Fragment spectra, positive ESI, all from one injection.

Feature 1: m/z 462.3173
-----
pico 124.112 intens. 66 (C8H14N+)
pico 126.123 intens. 39
pico 237.163 intens. 48 (C18H21+)
pico 255.170 intens. 60
pico 273.185 intens. 205 (C18H25O2+)
pico 274.186 intens. 60
pico 281.179 intens. 49
pico 283.168 intens. 102
pico 301.181 intens. 261 (C19H25O3+)
pico 302.182 intens. 49
pico 319.192 intens. 69 (C19H27O4+)
pico 444.309 intens. 238 (C27H42NO4+ (H2O lost))
pico 445.315 intens. 79 (C27H43NO4+•)
pico 462.322 intens. 999 (C27H44NO5+ (precursor))
-----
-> Composition C27H44NO5+; not identified further. tR 3.6 min.

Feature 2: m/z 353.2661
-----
pico 93.069 intens. 621 (C7H9+)
pico 95.086 intens. 571 (C7H11+)
pico 107.085 intens. 490 (C8H11+)
pico 109.101 intens. 656 (C8H13+)
pico 119.085 intens. 362 (C9H11+)
pico 121.100 intens. 595 (C9H13+)
pico 131.085 intens. 580 (C10H11+)
pico 133.101 intens. 351 (C10H13+)
pico 135.116 intens. 561 (C10H15+)
pico 145.102 intens. 444
pico 149.132 intens. 523 (C11H17+)
pico 173.132 intens. 368 (C13H17+)
pico 187.148 intens. 316 (C14H19+)
pico 261.221 intens. 999 (C18H29O+ (C3H8O3 lost))
-----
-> Likely formula C21H36O4 ([M+H]+, ion C21H37O4+). Likely class: Fatty Acyls. tR 6.8 min.

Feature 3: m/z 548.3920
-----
pico 114.089 intens. 27
pico 121.101 intens. 18 (C9H13+)
pico 137.061 intens. 16
pico 159.117 intens. 23 (C12H15+)
pico 161.142 intens. 22
pico 205.161 intens. 18
pico 255.211 intens. 210 (C19H27+)
pico 256.215 intens. 22
pico 405.264 intens. 65 (C24H37O5+)
pico 416.350 intens. 23 (C27H46NO2+)
pico 494.006 intens. 18
pico 530.384 intens. 131 (C32H52NO5+ (H2O lost))
pico 531.391 intens. 60 (C32H53NO5+•)
pico 548.394 intens. 999 (C32H54NO6+ (precursor))
-----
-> Likely formula C32H53NO6 ([M+H]+, ion C32H54NO6+). Likely class: Steroids and steroid derivatives. tR 3.3 min.
Possible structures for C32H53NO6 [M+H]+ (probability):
CC1CCC2(NC1)OC1CC3C4CCC5CC(OC6OCC(O)C(O)C6O)CCC5(C)C4CCC3(C)C1C2C (in silico), p=0.19
something else, p=0.81

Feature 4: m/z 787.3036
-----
pico 207.066 intens. 117 (C11H11O4+)
pico 293.079 intens. 131 (C18H13O4+)
pico 307.097 intens. 156
pico 323.092 intens. 93
pico 325.106 intens. 999 (C19H17O5+)
pico 326.106 intens. 163 (C11H20NO10+)
pico 351.088 intens. 496
pico 352.090 intens. 136
pico 462.189 intens. 403 (C27H28NO6+)
pico 463.188 intens. 188
pico 488.169 intens. 77 (C28H26NO7+)
pico 625.267 intens. 57
pico 784.451 intens. 165
pico 787.298 intens. 56 (C42H47N2O13+ (precursor))
-----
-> Likely formula C42H46N2O13 ([M+H]+, ion C42H47N2O13+). Likely class: 2-arylbenzofuran flavonoids. tR 3.6 min.

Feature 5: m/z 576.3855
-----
pico 135.116 intens. 22 (C10H15+)
pico 142.124 intens. 41
pico 147.116 intens. 37 (C11H15+)
pico 161.132 intens. 62 (C12H17+)
pico 173.132 intens. 23 (C13H17+)
pico 255.210 intens. 350 (C19H27+)
pico 256.214 intens. 71
pico 273.220 intens. 32 (C19H29O+)
pico 396.326 intens. 56 (C27H42NO+)
pico 397.327 intens. 16
pico 414.338 intens. 52 (C27H44NO2+)
pico 435.273 intens. 65 (C25H39O6+)
pico 436.276 intens. 25
pico 576.390 intens. 999 (C33H54NO7+ (precursor))
-----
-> Likely formula C33H53NO7 ([M+H]+, ion C33H54NO7+). tR 2.8 min.

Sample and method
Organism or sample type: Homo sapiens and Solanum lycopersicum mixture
Mass spectrometer: maXis
Extract: 70/30 methanol/water, SPE Oasis HLB
Material: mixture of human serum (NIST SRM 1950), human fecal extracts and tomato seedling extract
Serum percent: 0
Project: Gradient benchmark dataset for ordination methods (q-TOF data only)
Tags: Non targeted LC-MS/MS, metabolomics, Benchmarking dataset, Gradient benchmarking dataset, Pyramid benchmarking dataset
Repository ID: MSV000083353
